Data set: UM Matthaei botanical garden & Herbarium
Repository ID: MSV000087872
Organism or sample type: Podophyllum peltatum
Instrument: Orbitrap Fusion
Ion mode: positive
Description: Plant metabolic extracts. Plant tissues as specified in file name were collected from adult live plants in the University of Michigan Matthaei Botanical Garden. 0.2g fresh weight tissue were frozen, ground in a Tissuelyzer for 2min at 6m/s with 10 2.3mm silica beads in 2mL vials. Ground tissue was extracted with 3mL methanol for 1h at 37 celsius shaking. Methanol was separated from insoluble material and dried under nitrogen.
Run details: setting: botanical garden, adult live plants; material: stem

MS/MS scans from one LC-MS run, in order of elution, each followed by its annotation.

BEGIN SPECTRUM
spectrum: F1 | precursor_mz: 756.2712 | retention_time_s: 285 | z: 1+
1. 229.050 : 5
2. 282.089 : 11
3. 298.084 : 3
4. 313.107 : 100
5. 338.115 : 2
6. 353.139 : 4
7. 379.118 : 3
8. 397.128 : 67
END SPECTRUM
C34H46NO18+; most likely C34H42O18 as [M+NH4]+. No structure assigned. Likely class: Lignan lactones.
Assigned peaks: 229.050 = C13H9O4+; 282.089 = C17H14O4+•; 313.107 = C18H17O5+; 397.128 = C22H21O7+
Structure candidates for C34H42O18 [M+NH4]+, most likely first: Picropodophyllin-4-O-, COc1cc(C2c3cc4c(cc3C(OC3OC(COC5OC(CO)C(O)C(O)C5O)C(O)C(O)C3O)C3COC(=O)C23)OCO4)cc(OC)c1OC (0.44); COc1cc(C2c3cc4c(cc3C(OC3OC(CO)C(O)C(O)C3OC3OC(CO)C(O)C(O)C3O)C3COC(=O)C23)OCO4)cc(OC)c1OC (in silico) (0.03); COc1cc(C2c3cc4c(cc3C(OC3OC(CO)C(OC5OC(CO)C(O)C(O)C5O)C(O)C3O)C3COC(=O)C23)OCO4)cc(OC)c1OC (in silico) (0.03); none of these (0.50)

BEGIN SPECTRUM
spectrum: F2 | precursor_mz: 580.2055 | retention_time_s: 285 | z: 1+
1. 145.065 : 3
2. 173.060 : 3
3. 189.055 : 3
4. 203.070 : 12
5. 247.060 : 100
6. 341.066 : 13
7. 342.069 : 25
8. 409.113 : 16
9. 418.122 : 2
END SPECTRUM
C27H30O13, seen as [M+NH4]+. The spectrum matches alpha-peltatin-beta-D-glucoside, COc1cc(C2c3cc4c(c(OC5OC(CO)C(O)C(O)C5O)c3CC3COC(=O)C32)OCO4)cc(OC)c1O (MSI level 2). A positional isomer or stereoisomer could give the same spectrum. Compound class: Lignans, neolignans and related compounds / Lignan glycosides.
Assigned peaks: 145.065 = C10H9O+; 173.060 = C11H9O2+; 189.055 = C11H9O3+; 203.070 = C12H11O3+; 247.060 = C13H11O5+; 409.113 = C19H21O10+

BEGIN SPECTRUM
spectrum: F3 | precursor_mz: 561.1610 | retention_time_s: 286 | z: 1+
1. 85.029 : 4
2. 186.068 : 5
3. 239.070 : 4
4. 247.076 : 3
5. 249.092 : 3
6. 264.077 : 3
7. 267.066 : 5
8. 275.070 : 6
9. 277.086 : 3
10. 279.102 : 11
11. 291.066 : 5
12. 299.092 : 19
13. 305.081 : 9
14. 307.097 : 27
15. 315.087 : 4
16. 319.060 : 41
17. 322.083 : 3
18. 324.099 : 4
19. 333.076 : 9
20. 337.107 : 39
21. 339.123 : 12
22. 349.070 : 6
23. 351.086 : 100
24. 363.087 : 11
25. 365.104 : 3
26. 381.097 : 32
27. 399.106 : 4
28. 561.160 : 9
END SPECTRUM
C27H29O13+; most likely C27H28O13 as [M+H]+. No structure assigned.
Assigned peaks: 267.066 = C16H11O4+; 275.070 = C18H11O3+; 279.102 = C18H15O3+; 291.066 = C18H11O4+; 299.092 = C17H15O5+; 305.081 = C19H13O4+; 307.097 = C19H15O4+; 315.087 = C17H15O6+; 319.060 = C19H11O5+; 333.076 = C20H13O5+; 337.107 = C20H17O5+; 339.123 = C20H19O5+; 349.070 = C20H13O6+; 351.086 = C20H15O6+; 363.087 = C21H15O6+; 381.097 = C21H17O7+; 561.160 = C27H29O13+ precursor

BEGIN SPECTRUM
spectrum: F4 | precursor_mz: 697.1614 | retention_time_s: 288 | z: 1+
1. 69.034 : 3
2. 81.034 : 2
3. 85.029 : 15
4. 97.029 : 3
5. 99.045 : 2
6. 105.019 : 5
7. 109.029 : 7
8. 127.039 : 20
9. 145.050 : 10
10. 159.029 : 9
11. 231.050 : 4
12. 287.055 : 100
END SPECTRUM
Ion formula C30H33O19+; adduct and structure open. Likely class: Flavonoids.
Assigned peaks: 85.029 = C4H5O2+; 105.019 = C3H5O4+; 109.029 = C6H5O2+; 127.039 = C6H7O3+; 145.050 = C6H9O4+; 159.029 = C6H7O5+; 287.055 = C15H11O6+

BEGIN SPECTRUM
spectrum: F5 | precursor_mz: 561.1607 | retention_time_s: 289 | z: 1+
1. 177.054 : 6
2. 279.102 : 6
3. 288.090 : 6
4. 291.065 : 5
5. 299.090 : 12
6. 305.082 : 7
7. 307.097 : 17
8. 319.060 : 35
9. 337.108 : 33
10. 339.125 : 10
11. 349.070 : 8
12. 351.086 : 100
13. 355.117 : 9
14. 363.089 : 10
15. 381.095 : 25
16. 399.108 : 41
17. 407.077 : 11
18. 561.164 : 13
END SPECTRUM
C27H29O13+; most likely C27H28O13 as [M+H]+. No structure assigned.
Assigned peaks: 177.054 = C10H9O3+; 279.102 = C18H15O3+; 291.065 = C18H11O4+; 299.090 = C17H15O5+; 305.082 = C19H13O4+; 307.097 = C19H15O4+; 319.060 = C19H11O5+; 337.108 = C20H17O5+; 339.125 = C20H19O5+; 349.070 = C20H13O6+; 351.086 = C20H15O6+; 355.117 = C20H19O6+; 399.108 = C21H19O8+; 561.164 = C27H29O13+ precursor

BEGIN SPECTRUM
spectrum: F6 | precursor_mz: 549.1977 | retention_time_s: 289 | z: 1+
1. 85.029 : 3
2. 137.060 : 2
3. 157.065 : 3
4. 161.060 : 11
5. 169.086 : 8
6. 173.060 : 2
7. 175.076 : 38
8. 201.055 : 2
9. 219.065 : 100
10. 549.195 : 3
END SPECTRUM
Ion formula C27H33O12+; adduct and structure open. Likely class: Lignan glycosides.
Assigned peaks: 161.060 = C10H9O2+; 169.086 = C9H13O3+; 175.076 = C11H11O2+; 219.065 = C12H11O4+; 549.195 = C27H33O12+ precursor

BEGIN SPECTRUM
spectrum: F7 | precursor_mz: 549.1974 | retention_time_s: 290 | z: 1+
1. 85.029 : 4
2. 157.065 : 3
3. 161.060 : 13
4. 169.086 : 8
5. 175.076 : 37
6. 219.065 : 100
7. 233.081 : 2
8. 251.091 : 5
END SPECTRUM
Ion formula C27H33O12+; adduct and structure open. Likely class: Lignan glycosides.
Assigned peaks: 161.060 = C10H9O2+; 169.086 = C9H13O3+; 175.076 = C11H11O2+; 219.065 = C12H11O4+; 251.091 = C13H15O5+

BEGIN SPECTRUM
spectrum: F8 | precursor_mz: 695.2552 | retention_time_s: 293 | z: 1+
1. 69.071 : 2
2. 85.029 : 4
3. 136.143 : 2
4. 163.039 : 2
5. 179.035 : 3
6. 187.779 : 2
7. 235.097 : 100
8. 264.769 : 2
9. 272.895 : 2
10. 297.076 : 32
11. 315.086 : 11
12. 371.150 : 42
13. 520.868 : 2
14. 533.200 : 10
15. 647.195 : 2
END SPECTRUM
C33H43O16+; most likely C33H42O16 as [M+H]+. No structure assigned. Likely class: Flavonoids.
Assigned peaks: 235.097 = C13H15O4+; 297.076 = C17H13O5+; 315.086 = C17H15O6+; 371.150 = C21H23O6+; 533.200 = C27H33O11+

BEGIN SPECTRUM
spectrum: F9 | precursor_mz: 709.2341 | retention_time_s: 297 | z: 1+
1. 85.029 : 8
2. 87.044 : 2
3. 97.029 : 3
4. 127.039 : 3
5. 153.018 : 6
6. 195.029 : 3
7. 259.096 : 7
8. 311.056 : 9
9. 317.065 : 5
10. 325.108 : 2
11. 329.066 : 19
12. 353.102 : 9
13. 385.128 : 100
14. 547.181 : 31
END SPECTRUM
C33H41O17+; most likely C33H40O17 as [M+H]+. No structure assigned.
Assigned peaks: 85.029 = C4H5O2+; 153.018 = C7H5O4+; 259.096 = C15H15O4+; 311.056 = C17H11O6+; 317.065 = C16H13O7+; 329.066 = C17H13O7+; 353.102 = C20H17O6+; 385.128 = C21H21O7+; 547.181 = C27H31O12+

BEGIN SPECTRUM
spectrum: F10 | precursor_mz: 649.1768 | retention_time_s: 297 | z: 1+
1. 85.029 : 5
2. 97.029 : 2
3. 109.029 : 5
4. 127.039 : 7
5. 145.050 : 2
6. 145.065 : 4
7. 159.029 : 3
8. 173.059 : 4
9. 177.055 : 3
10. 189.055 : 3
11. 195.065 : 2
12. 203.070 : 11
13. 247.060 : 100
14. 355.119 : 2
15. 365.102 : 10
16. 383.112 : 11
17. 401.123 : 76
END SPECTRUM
C30H33O16+; most likely C30H32O16 as [M+H]+. No structure assigned.
Assigned peaks: 85.029 = C4H5O2+; 109.029 = C6H5O2+; 127.039 = C6H7O3+; 145.065 = C10H9O+; 173.059 = C11H9O2+; 203.070 = C12H11O3+; 247.060 = C13H11O5+; 365.102 = C21H17O6+; 383.112 = C21H19O7+; 401.123 = C21H21O8+

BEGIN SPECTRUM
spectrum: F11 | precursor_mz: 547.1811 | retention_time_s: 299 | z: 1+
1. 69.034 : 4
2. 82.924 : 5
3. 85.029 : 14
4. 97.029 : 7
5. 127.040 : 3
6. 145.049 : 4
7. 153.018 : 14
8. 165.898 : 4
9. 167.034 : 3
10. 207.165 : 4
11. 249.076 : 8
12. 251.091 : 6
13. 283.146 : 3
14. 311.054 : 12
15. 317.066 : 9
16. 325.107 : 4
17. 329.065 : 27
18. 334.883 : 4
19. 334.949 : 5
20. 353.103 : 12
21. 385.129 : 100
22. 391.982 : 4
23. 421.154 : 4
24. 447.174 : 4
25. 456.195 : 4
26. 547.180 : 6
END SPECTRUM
Ion formula C27H31O12+; adduct and structure open.
Assigned peaks: 69.034 = C4H5O+; 85.029 = C4H5O2+; 97.029 = C5H5O2+; 153.018 = C7H5O4+; 249.076 = C13H13O5+; 251.091 = C13H15O5+; 311.054 = C17H11O6+; 317.066 = C16H13O7+; 329.065 = C17H13O7+; 353.103 = C20H17O6+; 385.129 = C21H21O7+; 547.180 = C27H31O12+ precursor

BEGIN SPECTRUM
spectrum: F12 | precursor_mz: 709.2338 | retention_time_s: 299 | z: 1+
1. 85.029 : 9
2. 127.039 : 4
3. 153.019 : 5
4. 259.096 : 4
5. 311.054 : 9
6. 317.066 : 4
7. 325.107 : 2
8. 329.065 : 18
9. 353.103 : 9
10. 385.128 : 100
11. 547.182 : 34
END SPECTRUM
C33H41O17+; most likely C33H40O17 as [M+H]+. No structure assigned.
Assigned peaks: 85.029 = C4H5O2+; 153.019 = C7H5O4+; 259.096 = C15H15O4+; 311.054 = C17H11O6+; 317.066 = C16H13O7+; 329.065 = C17H13O7+; 353.103 = C20H17O6+; 385.128 = C21H21O7+; 547.182 = C27H31O12+

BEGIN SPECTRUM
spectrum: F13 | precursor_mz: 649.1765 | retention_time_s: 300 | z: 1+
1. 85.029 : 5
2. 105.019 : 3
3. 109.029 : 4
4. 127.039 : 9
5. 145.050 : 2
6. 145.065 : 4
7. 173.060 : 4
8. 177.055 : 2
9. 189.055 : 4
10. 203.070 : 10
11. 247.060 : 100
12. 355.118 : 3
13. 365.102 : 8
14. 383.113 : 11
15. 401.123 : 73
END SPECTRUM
C30H33O16+; most likely C30H32O16 as [M+H]+. No structure assigned.
Assigned peaks: 85.029 = C4H5O2+; 109.029 = C6H5O2+; 127.039 = C6H7O3+; 203.070 = C12H11O3+; 247.060 = C13H11O5+; 365.102 = C21H17O6+; 383.113 = C21H19O7+; 401.123 = C21H21O8+

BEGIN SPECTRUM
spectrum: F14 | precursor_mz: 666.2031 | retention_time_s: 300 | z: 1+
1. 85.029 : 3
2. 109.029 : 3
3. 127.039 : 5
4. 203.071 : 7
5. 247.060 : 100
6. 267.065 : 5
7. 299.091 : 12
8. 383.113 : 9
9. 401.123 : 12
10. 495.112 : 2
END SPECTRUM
C30H36NO16+; most likely C30H32O16 as [M+NH4]+. No structure assigned. Likely class: Lignan glycosides.
Assigned peaks: 127.039 = C6H7O3+; 203.071 = C12H11O3+; 247.060 = C13H11O5+; 267.065 = C16H11O4+; 299.091 = C17H15O5+; 383.113 = C21H19O7+; 401.123 = C21H21O8+
Structure candidates for C30H32O16 [M+NH4]+, most likely first: COc1cc(C2c3cc4c(c(OC5OC(COC(=O)CC(=O)O)C(O)C(O)C5O)c3CC3COC(=O)C32)OCO4)cc(OC)c1O (in silico) (0.20); none of these (0.80)

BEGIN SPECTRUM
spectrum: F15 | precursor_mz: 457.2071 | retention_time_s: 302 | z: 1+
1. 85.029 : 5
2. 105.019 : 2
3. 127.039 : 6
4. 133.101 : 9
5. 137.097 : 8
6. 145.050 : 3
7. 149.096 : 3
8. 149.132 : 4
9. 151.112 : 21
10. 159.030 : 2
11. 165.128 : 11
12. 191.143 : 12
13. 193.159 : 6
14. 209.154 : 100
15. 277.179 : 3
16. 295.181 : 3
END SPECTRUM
Ion formula C22H33O10+; adduct and structure open.
Assigned peaks: 85.029 = C4H5O2+; 127.039 = C6H7O3+; 133.101 = C10H13+; 137.097 = C9H13O+; 149.132 = C11H17+; 151.112 = C10H15O+; 165.128 = C11H17O+; 191.143 = C13H19O+; 193.159 = C13H21O+; 209.154 = C13H21O2+

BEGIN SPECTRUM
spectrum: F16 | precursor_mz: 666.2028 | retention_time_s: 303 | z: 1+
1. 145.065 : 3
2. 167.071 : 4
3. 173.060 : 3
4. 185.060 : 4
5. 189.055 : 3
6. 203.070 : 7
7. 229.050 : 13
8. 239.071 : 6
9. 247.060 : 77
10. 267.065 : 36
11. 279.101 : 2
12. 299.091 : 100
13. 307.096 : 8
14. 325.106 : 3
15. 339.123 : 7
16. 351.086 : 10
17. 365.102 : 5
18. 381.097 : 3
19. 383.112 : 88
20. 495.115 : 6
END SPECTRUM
C30H36NO16+; most likely C30H32O16 as [M+NH4]+. No structure assigned.
Assigned peaks: 167.071 = C9H11O3+; 203.070 = C12H11O3+; 229.050 = C13H9O4+; 239.071 = C15H11O3+; 247.060 = C13H11O5+; 267.065 = C16H11O4+; 299.091 = C17H15O5+; 307.096 = C19H15O4+; 339.123 = C20H19O5+; 351.086 = C20H15O6+; 365.102 = C21H17O6+; 383.112 = C21H19O7+; 495.115 = C22H23O13+
Structure candidates for C30H32O16 [M+NH4]+, most likely first: COc1cc(C2c3cc4c(cc3C(OC3OC(COC(=O)CC(=O)O)C(O)C(O)C3O)C3COC(=O)C23)OCO4)cc(OC)c1O (in silico) (0.18); none of these (0.82)

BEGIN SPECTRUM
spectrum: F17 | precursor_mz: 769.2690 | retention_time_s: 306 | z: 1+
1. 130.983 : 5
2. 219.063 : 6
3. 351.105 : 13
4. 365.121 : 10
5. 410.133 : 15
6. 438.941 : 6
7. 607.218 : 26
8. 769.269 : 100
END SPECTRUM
C37H46NaO16+; most likely C37H46O16 as [M+Na]+. No structure assigned.
Assigned peaks: 219.063 = C10H12NaO4+; 351.105 = C15H20NaO8+; 365.121 = C16H22NaO8+; 410.133 = C21H23NaO7+•; 769.269 = C37H46NaO16+ precursor
Structure candidates for C37H46O16 [M+Na]+, most likely first: COc1cc(C2OCC3C(c4cc(OC)c(OC(CO)C(O)c5ccc(OC6OC(CO)C(O)C(O)C6O)c(OC)c5)c(OC)c4)OCC23)ccc1O (in silico) (0.14); COc1cc(C2OC(c3cc(OC)c(OC(CO)C(O)c4ccc(OC5OC(CO)C(O)C(O)C5O)c(OC)c4)c(OC)c3)C3COCC23)ccc1O (0.04); none of these (0.82)

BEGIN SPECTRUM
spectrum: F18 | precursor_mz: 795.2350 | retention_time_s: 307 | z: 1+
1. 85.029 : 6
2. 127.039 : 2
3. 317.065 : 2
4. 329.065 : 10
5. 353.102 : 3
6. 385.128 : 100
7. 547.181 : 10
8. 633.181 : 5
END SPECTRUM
C36H43O20+; most likely C36H42O20 as [M+H]+. No structure assigned.
Assigned peaks: 85.029 = C4H5O2+; 329.065 = C17H13O7+; 385.128 = C21H21O7+; 547.181 = C27H31O12+; 633.181 = C30H33O15+

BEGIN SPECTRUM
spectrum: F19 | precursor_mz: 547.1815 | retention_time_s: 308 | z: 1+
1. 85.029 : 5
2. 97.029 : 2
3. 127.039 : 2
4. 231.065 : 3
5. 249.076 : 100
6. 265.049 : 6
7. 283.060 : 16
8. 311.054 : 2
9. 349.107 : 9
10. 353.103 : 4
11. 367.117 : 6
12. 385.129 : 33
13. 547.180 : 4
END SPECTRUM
Best ion formula, uncertain: C27H31O12+.
Assigned peaks: 85.029 = C4H5O2+; 249.076 = C13H13O5+; 265.049 = C16H9O4+; 283.060 = C16H11O5+; 349.107 = C21H17O5+; 367.117 = C21H19O6+; 385.129 = C21H21O7+; 547.180 = C27H31O12+ precursor

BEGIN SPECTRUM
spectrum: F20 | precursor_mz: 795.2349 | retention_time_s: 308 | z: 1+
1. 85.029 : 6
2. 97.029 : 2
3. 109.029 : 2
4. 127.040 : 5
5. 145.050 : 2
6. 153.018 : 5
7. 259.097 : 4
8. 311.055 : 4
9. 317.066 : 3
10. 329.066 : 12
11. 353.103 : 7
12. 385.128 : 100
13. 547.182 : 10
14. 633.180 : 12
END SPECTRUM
C36H43O20+; most likely C36H42O20 as [M+H]+. No structure assigned.
Assigned peaks: 85.029 = C4H5O2+; 127.040 = C6H7O3+; 153.018 = C7H5O4+; 329.066 = C17H13O7+; 353.103 = C20H17O6+; 385.128 = C21H21O7+; 547.182 = C27H31O12+; 633.180 = C30H33O15+

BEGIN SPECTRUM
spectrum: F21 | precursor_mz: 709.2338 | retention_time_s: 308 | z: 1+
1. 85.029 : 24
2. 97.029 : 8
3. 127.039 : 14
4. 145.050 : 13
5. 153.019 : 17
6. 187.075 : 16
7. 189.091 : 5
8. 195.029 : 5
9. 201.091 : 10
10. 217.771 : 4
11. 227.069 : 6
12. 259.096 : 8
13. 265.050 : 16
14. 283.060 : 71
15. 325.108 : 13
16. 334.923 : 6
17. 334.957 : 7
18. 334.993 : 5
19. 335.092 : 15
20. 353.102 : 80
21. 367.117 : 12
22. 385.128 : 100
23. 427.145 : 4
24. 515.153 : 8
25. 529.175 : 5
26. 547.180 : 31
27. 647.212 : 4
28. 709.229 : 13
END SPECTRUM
C33H41O17+; most likely C33H40O17 as [M+H]+. No structure assigned.
Assigned peaks: 85.029 = C4H5O2+; 97.029 = C5H5O2+; 127.039 = C6H7O3+; 145.050 = C6H9O4+; 153.019 = C7H5O4+; 187.075 = C12H11O2+; 189.091 = C12H13O2+; 195.029 = C9H7O5+; 201.091 = C13H13O2+; 227.069 = C14H11O3+; 259.096 = C15H15O4+; 265.050 = C16H9O4+; 283.060 = C16H11O5+; 325.108 = C19H17O5+; 335.092 = C20H15O5+; 353.102 = C20H17O6+; 367.117 = C21H19O6+; 385.128 = C21H21O7+; 427.145 = C16H27O13+; 515.153 = C26H27O11+; 529.175 = C20H33O16+; 547.180 = C27H31O12+; 709.229 = C33H41O17+ precursor

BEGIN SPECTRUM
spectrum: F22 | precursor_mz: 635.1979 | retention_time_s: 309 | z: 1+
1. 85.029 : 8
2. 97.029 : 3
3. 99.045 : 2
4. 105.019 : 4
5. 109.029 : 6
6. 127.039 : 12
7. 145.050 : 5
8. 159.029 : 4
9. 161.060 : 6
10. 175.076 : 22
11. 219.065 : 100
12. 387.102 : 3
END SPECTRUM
Ion formula C30H35O15+; adduct and structure open. Likely class: Lignan glycosides.
Assigned peaks: 85.029 = C4H5O2+; 109.029 = C6H5O2+; 127.039 = C6H7O3+; 145.050 = C6H9O4+; 159.029 = C6H7O5+; 161.060 = C10H9O2+; 175.076 = C11H11O2+; 219.065 = C12H11O4+
